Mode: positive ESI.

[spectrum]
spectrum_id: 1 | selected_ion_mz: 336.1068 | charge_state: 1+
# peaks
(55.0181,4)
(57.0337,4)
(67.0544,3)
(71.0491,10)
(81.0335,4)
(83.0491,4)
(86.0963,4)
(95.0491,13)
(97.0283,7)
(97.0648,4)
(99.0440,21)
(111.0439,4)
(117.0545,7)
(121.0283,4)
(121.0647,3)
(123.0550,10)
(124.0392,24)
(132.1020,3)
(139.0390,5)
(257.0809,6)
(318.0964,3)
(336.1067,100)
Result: The ion is C16H18NO7+. Retention 26 s.
Peaks: m/z 55.0181 C3H3O+; m/z 57.0337 C3H5O+; m/z 67.0544 C5H7+; m/z 71.0491 C4H7O+; m/z 81.0335 C5H5O+; m/z 83.0491 C5H7O+; m/z 86.0963 C5H12N+; m/z 95.0491 C6H7O+; m/z 97.0283 C5H5O2+; m/z 97.0648 C6H9O+; m/z 99.0440 C5H7O2+; m/z 111.0439 C6H7O2+; m/z 117.0545 C5H9O3+; m/z 121.0283 C7H5O2+; m/z 121.0647 C8H9O+; m/z 124.0392 C6H6NO2+; m/z 139.0390 C7H7O3+; m/z 257.0809 C15H13O4+ loss of CH5NO3; m/z 318.0964 C16H16NO6+ loss of H2O; m/z 336.1067 precursor

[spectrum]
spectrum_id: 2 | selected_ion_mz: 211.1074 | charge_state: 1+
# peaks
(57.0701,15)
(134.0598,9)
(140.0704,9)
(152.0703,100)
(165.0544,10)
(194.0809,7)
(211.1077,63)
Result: The ion is C10H15N2O3+. Retention 28 s.
Peaks: m/z 57.0701 C4H9+; m/z 134.0598 C8H8NO+ loss of C2H7NO2; m/z 140.0704 C7H10NO2+ loss of C3H5NO; m/z 152.0703 C8H10NO2+ loss of C2H5NO; m/z 165.0544 C9H9O3+ loss of CH6N2; m/z 194.0809 C10H12NO3+ loss of NH3; m/z 211.1077 precursor
Possible structures for C10H14N2O3 [M+H]+ (probability): CC(=O)NCc1c(CO)cnc(C)c1O: 0.14; CC(=O)NCc1c(O)c(=O)cc(C)n1C: 0.05; none of these: 0.81

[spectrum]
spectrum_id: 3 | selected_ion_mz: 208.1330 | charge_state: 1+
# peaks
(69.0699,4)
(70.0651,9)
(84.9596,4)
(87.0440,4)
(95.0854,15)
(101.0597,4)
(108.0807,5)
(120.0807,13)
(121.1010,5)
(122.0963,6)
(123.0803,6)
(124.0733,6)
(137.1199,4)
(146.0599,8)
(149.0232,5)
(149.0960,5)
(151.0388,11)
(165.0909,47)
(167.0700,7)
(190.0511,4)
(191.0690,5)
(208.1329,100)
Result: The ion is C12H18NO2+. Retention 29 s.
Peaks: m/z 69.0699 C5H9+; m/z 70.0651 C4H8N+; m/z 87.0440 C4H7O2+; m/z 95.0854 C7H11+; m/z 101.0597 C5H9O2+; m/z 108.0807 C7H10N+; m/z 120.0807 C8H10N+ loss of C4H8O2; m/z 121.1010 C9H13+ loss of C3H5NO2; m/z 122.0963 C8H12N+ loss of C4H6O2; m/z 123.0803 C8H11O+ loss of C4H7NO; m/z 146.0599 C9H8NO+ loss of C3H10O; m/z 149.0960 C10H13O+ loss of C2H5NO; m/z 165.0909 C10H13O2+ loss of C2H5N; m/z 208.1329 precursor

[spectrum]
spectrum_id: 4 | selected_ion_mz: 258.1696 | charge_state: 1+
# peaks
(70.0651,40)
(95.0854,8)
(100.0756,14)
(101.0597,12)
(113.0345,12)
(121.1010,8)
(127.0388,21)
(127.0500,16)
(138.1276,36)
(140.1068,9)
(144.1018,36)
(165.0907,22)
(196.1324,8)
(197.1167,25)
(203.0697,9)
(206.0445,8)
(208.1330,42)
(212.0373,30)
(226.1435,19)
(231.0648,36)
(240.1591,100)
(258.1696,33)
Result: The ion is C13H24NO4+. Retention 29 s.
Peaks: m/z 70.0651 C4H8N+; m/z 95.0854 C7H11+; m/z 100.0756 C5H10NO+; m/z 101.0597 C5H9O2+; m/z 121.1010 C9H13+; m/z 127.0388 C6H7O3+; m/z 138.1276 C9H16N+; m/z 140.1068 C8H14NO+; m/z 144.1018 C7H14NO2+; m/z 165.0907 C10H13O2+ loss of C3H11NO2; m/z 196.1324 C11H18NO2+ loss of C2H6O2; m/z 197.1167 C11H17O3+ loss of C2H7NO; m/z 208.1330 C12H18NO2+ loss of CH6O2; m/z 226.1435 C12H20NO3+ loss of CH4O; m/z 240.1591 C13H22NO3+ loss of H2O; m/z 258.1696 precursor

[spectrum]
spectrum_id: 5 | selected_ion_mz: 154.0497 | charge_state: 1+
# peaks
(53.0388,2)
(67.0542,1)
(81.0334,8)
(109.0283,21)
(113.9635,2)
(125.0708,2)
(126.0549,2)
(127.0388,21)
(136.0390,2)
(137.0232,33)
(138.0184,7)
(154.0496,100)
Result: The ion is C7H8NO3+. Retention 31 s.
Peaks: m/z 53.0388 C4H5+; m/z 67.0542 C5H7+ loss of C2HNO3; m/z 81.0334 C5H5O+ loss of C2H3NO2; m/z 109.0283 C6H5O2+ loss of CH3NO; m/z 126.0549 C6H8NO2+ loss of CO; m/z 127.0388 C6H7O3+ loss of HCN; m/z 136.0390 C7H6NO2+ loss of H2O; m/z 137.0232 C7H5O3+ loss of NH3; m/z 138.0184 C6H4NO3+ loss of CH4; m/z 154.0496 precursor

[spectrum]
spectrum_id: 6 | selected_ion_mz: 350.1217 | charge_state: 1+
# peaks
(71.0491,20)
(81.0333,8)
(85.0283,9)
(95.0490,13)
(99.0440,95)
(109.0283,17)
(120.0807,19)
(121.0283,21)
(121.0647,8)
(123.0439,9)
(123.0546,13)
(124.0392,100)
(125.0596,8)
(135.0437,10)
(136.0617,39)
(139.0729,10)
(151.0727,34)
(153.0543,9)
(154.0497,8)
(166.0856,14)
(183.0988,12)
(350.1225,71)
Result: The ion is C17H20NO7+. Retention 33 s.
Peaks: m/z 71.0491 C4H7O+; m/z 81.0333 C5H5O+; m/z 85.0283 C4H5O2+; m/z 95.0490 C6H7O+; m/z 99.0440 C5H7O2+; m/z 109.0283 C6H5O2+; m/z 120.0807 C8H10N+; m/z 121.0283 C7H5O2+; m/z 121.0647 C8H9O+; m/z 123.0439 C7H7O2+; m/z 124.0392 C6H6NO2+; m/z 125.0596 C7H9O2+; m/z 135.0437 C8H7O2+; m/z 153.0543 C8H9O3+; m/z 154.0497 C7H8NO3+; m/z 166.0856 C9H12NO2+; m/z 350.1225 precursor

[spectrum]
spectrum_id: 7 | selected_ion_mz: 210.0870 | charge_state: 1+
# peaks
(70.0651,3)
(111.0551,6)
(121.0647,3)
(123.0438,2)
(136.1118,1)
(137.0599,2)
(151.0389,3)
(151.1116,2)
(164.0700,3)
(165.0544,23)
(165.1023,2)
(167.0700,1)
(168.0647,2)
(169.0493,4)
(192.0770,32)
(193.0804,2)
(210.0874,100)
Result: The ion is C9H12N3O3+. Retention 34 s.
Peaks: m/z 70.0651 C4H8N+; m/z 111.0551 C5H7N2O+ loss of C4H5NO2; m/z 121.0647 C8H9O+ loss of CH3N3O2; m/z 123.0438 C7H7O2+ loss of C2H5N3O; m/z 137.0599 C8H9O2+ loss of CH3N3O; m/z 151.0389 C8H7O3+ loss of CH5N3; m/z 168.0647 C8H10NO3+ loss of CH2N2; m/z 192.0770 C9H10N3O2+ loss of H2O; m/z 210.0874 precursor

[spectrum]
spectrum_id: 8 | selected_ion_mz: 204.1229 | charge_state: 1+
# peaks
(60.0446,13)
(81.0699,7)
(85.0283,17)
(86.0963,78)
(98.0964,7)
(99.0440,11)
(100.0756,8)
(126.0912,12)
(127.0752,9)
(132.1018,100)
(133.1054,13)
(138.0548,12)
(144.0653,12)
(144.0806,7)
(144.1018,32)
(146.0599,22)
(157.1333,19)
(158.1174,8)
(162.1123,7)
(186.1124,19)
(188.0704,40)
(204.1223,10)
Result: The ion is C9H18NO4+. Likely class: Carboxylic acids and derivatives. Retention 35 s.
Peaks: m/z 60.0446 C2H6NO+; m/z 81.0699 C6H9+; m/z 85.0283 C4H5O2+; m/z 86.0963 C5H12N+; m/z 98.0964 C6H12N+; m/z 99.0440 C5H7O2+; m/z 100.0756 C5H10NO+; m/z 126.0912 C7H12NO+ loss of C2H6O3; m/z 127.0752 C7H11O2+ loss of C2H7NO2; m/z 132.1018 C6H14NO2+ loss of C3H4O2; m/z 138.0548 C7H8NO2+ loss of C2H10O2; m/z 144.0653 C6H10NO3+ loss of C3H8O; m/z 144.1018 C7H14NO2+ loss of C2H4O2; m/z 158.1174 C8H16NO2+ loss of CH2O2; m/z 162.1123 C7H16NO3+ loss of C2H2O; m/z 186.1124 C9H16NO3+ loss of H2O; m/z 204.1223 precursor

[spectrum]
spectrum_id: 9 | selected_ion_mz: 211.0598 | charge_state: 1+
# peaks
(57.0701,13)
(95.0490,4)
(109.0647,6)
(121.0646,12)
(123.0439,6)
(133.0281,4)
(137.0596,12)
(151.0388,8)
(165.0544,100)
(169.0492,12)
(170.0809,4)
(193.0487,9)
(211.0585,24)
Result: C10H11O5+; most likely C10H10O5 as [M+H]+. No structure assigned. Retention 45 s.
Peaks: m/z 95.0490 C6H7O+; m/z 109.0647 C7H9O+; m/z 121.0646 C8H9O+ loss of C2H2O4; m/z 123.0439 C7H7O2+ loss of C3H4O3; m/z 133.0281 C8H5O2+ loss of C2H6O3; m/z 137.0596 C8H9O2+ loss of C2H2O3; m/z 151.0388 C8H7O3+ loss of C2H4O2; m/z 165.0544 C9H9O3+ loss of CH2O2; m/z 169.0492 C8H9O4+ loss of C2H2O; m/z 193.0487 C10H9O4+ loss of H2O; m/z 211.0585 precursor

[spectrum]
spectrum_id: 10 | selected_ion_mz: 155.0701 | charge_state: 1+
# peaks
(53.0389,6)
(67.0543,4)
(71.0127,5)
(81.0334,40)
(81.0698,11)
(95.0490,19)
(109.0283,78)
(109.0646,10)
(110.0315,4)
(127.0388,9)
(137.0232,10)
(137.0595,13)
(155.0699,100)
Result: The ion is C8H11O3+. Retention 49 s.
Peaks: m/z 53.0389 C4H5+; m/z 67.0543 C5H7+ loss of C3H4O3; m/z 71.0127 C3H3O2+ loss of C5H8O; m/z 81.0334 C5H5O+ loss of C3H6O2; m/z 81.0698 C6H9+ loss of C2H2O3; m/z 95.0490 C6H7O+ loss of C2H4O2; m/z 109.0283 C6H5O2+ loss of C2H6O; m/z 109.0646 C7H9O+ loss of CH2O2; m/z 127.0388 C6H7O3+ loss of C2H4; m/z 137.0595 C8H9O2+ loss of H2O; m/z 155.0699 precursor

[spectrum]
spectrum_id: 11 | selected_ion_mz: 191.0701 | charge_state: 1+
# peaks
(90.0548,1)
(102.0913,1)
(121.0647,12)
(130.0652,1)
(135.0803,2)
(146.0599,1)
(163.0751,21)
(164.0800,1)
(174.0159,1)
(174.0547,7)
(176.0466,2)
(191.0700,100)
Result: The ion is C11H11O3+. Retention 49 s.
Peaks: m/z 121.0647 C8H9O+ loss of C3H2O2; m/z 135.0803 C9H11O+ loss of C2O2; m/z 163.0751 C10H11O2+ loss of CO; m/z 191.0700 precursor

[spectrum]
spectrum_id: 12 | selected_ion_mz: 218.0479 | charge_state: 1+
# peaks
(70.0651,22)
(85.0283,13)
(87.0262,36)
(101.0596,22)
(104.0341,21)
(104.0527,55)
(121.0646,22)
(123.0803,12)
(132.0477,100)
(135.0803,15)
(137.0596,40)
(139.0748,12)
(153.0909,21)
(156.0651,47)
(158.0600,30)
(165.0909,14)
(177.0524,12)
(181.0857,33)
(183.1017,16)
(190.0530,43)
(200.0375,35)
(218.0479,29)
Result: C8H12NO4S+; most likely C8H11NO4S as [M+H]+. No structure assigned. Retention 51 s.
Peaks: m/z 70.0651 C4H8N+; m/z 85.0283 C4H5O2+; m/z 87.0262 C4H7S+; m/z 101.0596 C5H9O2+; m/z 104.0341 C3H6NO3+; m/z 104.0527 C4H10NS+; m/z 121.0646 C8H9O+ loss of H3NO3S; m/z 123.0803 C8H11O+ loss of HNO3S; m/z 132.0477 C5H10NOS+ loss of C3H2O3; m/z 137.0596 C8H9O2+ loss of H3NO2S; m/z 139.0748 C8H11O2+ loss of HNO2S; m/z 156.0651 C7H10NO3+ loss of CH2OS; m/z 190.0530 C7H12NO3S+ loss of CO; m/z 200.0375 C8H10NO3S+ loss of H2O; m/z 218.0479 precursor

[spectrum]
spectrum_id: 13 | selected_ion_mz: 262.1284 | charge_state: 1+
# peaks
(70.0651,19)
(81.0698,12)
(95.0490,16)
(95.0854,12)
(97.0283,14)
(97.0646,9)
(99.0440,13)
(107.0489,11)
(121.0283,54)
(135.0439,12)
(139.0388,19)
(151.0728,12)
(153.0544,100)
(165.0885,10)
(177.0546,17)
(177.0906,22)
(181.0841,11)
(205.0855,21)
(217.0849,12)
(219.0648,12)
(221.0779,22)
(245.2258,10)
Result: C11H20NO6+; most likely C11H16O6 as [M+NH4]+. No structure assigned. Retention 68 s.
Peaks: m/z 81.0698 C6H9+; m/z 95.0490 C6H7O+; m/z 95.0854 C7H11+; m/z 97.0283 C5H5O2+; m/z 97.0646 C6H9O+; m/z 99.0440 C5H7O2+; m/z 107.0489 C7H7O+; m/z 121.0283 C7H5O2+; m/z 135.0439 C8H7O2+; m/z 139.0388 C7H7O3+; m/z 153.0544 C8H9O3+; m/z 177.0546 C10H9O3+ loss of CH11NO3

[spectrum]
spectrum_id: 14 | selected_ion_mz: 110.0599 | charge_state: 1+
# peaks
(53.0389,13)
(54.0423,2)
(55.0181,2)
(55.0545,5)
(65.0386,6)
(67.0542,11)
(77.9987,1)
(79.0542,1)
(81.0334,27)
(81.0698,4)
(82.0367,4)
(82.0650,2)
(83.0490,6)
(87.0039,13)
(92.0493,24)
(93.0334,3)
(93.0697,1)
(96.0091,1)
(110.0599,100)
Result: C6H8NO+; most likely C6H7NO as [M+H]+. No structure assigned. Retention 73 s.
Peaks: m/z 53.0389 C4H5+ loss of C2H3NO; m/z 55.0181 C3H3O+ loss of C3H5N; m/z 55.0545 C4H7+ loss of C2HNO; m/z 65.0386 C5H5+ loss of CH3NO; m/z 67.0542 C5H7+ loss of HNCO; m/z 81.0334 C5H5O+ loss of CH3N; m/z 82.0650 C5H8N+ loss of CO; m/z 83.0490 C5H7O+ loss of HCN; m/z 92.0493 C6H6N+ loss of H2O; m/z 93.0334 C6H5O+ loss of NH3; m/z 110.0599 precursor

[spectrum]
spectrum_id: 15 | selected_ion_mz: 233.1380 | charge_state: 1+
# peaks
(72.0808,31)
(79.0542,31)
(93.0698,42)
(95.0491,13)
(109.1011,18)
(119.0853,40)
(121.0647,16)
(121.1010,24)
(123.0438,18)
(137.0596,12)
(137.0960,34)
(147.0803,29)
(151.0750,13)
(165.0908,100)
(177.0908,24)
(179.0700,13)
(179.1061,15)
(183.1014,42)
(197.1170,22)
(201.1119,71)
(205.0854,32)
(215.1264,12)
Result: C11H21O5+; most likely C11H20O5 as [M+H]+. No structure assigned. Retention 76 s.
Peaks: m/z 79.0542 C6H7+; m/z 93.0698 C7H9+; m/z 95.0491 C6H7O+; m/z 109.1011 C8H13+; m/z 119.0853 C9H11+; m/z 121.0647 C8H9O+; m/z 121.1010 C9H13+; m/z 123.0438 C7H7O2+; m/z 137.0596 C8H9O2+ loss of C3H12O3; m/z 137.0960 C9H13O+ loss of C2H8O4; m/z 147.0803 C10H11O+ loss of CH10O4; m/z 151.0750 C9H11O2+ loss of C2H10O3; m/z 165.0908 C10H13O2+ loss of CH8O3; m/z 179.1061 C11H15O2+ loss of 3 H2O; m/z 183.1014 C10H15O3+ loss of CH6O2; m/z 197.1170 C11H17O3+ loss of 2 H2O; m/z 201.1119 C10H17O4+ loss of CH4O

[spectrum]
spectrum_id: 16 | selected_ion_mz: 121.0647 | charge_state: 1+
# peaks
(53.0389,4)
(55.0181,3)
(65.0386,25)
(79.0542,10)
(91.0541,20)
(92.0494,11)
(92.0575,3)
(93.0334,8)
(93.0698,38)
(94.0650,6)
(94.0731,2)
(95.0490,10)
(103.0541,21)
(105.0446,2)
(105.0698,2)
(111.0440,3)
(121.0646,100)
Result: The ion is C8H9O+. Likely class: Benzene and substituted derivatives. Retention 81 s.
Peaks: m/z 53.0389 C4H5+ loss of C4H4O; m/z 55.0181 C3H3O+ loss of C5H6; m/z 65.0386 C5H5+ loss of C3H4O; m/z 79.0542 C6H7+ loss of C2H2O; m/z 91.0541 C7H7+ loss of CH2O; m/z 93.0334 C6H5O+ loss of C2H4; m/z 93.0698 C7H9+ loss of CO; m/z 95.0490 C6H7O+ loss of C2H2; m/z 103.0541 C8H7+ loss of H2O; m/z 121.0646 precursor

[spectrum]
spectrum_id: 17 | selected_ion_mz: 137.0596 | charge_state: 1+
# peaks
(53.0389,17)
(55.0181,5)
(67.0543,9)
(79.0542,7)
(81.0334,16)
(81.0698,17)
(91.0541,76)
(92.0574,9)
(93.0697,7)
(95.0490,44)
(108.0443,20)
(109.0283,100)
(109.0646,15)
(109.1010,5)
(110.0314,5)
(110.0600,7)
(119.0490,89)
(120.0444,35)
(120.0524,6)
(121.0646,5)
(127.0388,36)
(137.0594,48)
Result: The ion is C8H9O2+. Retention 83 s.
Peaks: m/z 53.0389 C4H5+ loss of C4H4O2; m/z 55.0181 C3H3O+ loss of C5H6O; m/z 67.0543 C5H7+ loss of C3H2O2; m/z 79.0542 C6H7+ loss of C2H2O2; m/z 81.0334 C5H5O+ loss of C3H4O; m/z 81.0698 C6H9+ loss of C2O2; m/z 91.0541 C7H7+ loss of CH2O2; m/z 93.0697 C7H9+ loss of CO2; m/z 95.0490 C6H7O+ loss of C2H2O; m/z 109.0283 C6H5O2+ loss of C2H4; m/z 109.0646 C7H9O+ loss of CO; m/z 119.0490 C8H7O+ loss of H2O; m/z 137.0594 precursor

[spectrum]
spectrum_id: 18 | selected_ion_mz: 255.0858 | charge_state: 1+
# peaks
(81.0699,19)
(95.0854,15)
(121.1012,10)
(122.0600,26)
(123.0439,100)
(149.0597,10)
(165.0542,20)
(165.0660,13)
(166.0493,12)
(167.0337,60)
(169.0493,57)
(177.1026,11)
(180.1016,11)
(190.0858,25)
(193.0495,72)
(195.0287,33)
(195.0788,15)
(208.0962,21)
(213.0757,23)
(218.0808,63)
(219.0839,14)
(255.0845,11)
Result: C12H15O6+; most likely C12H14O6 as [M+H]+. No structure assigned. Retention 99 s.
Peaks: m/z 81.0699 C6H9+; m/z 95.0854 C7H11+; m/z 121.1012 C9H13+; m/z 123.0439 C7H7O2+; m/z 149.0597 C9H9O2+; m/z 165.0542 C9H9O3+ loss of C3H6O3; m/z 167.0337 C8H7O4+ loss of C4H8O2; m/z 169.0493 C8H9O4+ loss of C4H6O2; m/z 193.0495 C10H9O4+ loss of C2H6O2; m/z 195.0287 C9H7O5+ loss of C3H8O; m/z 213.0757 C10H13O5+ loss of C2H2O; m/z 255.0845 precursor
Possible structures for C12H14O6 [M+H]+ (probability): CC(O)CC(=O)c1c(O)cc(O)cc1CC(=O)O (in silico): 0.11; none of these: 0.89

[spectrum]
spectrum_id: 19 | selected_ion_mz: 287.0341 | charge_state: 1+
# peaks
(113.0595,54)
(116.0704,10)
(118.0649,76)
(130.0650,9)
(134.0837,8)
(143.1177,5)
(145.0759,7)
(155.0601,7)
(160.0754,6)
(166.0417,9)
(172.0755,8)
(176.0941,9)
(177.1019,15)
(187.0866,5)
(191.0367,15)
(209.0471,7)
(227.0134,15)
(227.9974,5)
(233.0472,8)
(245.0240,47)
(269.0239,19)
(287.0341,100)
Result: Ion formula probably C12H13Cl2N2O2+. Retention 102 s.
Peaks: m/z 113.0595 C6H9O2+; m/z 116.0704 C5H10NO2+; m/z 118.0649 C8H8N+; m/z 130.0650 C9H8N+; m/z 134.0837 C8H10N2+•; m/z 145.0759 C9H9N2+; m/z 155.0601 C10H7N2+; m/z 160.0754 C10H10NO+; m/z 166.0417 C9H9ClN+; m/z 172.0755 C11H10NO+; m/z 176.0941 C10H12N2O+•; m/z 177.1019 C10H13N2O+; m/z 187.0866 C11H11N2O+ loss of CH2Cl2O; m/z 191.0367 C10H8ClN2+ loss of C2H5ClO2; m/z 209.0471 C10H10ClN2O+ loss of C2H3ClO; m/z 227.0134 C10H9Cl2N2+ loss of C2H4O2; m/z 227.9974 C10H8Cl2NO+ loss of C2H5NO; m/z 233.0472 C12H10ClN2O+ loss of H3ClO; m/z 245.0240 C10H11Cl2N2O+ loss of C2H2O; m/z 269.0239 C12H11Cl2N2O+ loss of H2O; m/z 287.0341 precursor

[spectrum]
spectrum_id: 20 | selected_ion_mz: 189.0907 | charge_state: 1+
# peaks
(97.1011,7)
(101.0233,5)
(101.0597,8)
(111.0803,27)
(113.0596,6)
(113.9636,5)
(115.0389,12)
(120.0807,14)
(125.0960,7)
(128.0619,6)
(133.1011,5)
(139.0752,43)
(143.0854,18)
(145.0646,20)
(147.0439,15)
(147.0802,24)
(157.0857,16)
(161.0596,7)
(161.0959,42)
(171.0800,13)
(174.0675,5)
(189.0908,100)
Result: The ion is best explained as C12H13O2+. Retention 123 s.
Peaks: m/z 101.0597 C5H9O2+ loss of C7H4; m/z 113.0596 C6H9O2+ loss of C6H4; m/z 128.0619 C10H8+•; m/z 133.1011 C10H13+ loss of C2O2; m/z 139.0752 C8H11O2+ loss of C4H2; m/z 143.0854 C11H11+ loss of CH2O2; m/z 145.0646 C10H9O+ loss of C2H4O; m/z 147.0439 C9H7O2+ loss of C3H6; m/z 147.0802 C10H11O+ loss of C2H2O; m/z 161.0596 C10H9O2+ loss of C2H4; m/z 161.0959 C11H13O+ loss of CO; m/z 171.0800 C12H11O+ loss of H2O; m/z 174.0675 C11H10O2+•; m/z 189.0908 precursor

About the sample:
Instrument: Q Exactive
Sample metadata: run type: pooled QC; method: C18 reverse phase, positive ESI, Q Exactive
Data set: Chemical and Genetic Fungal Diversity
Accession: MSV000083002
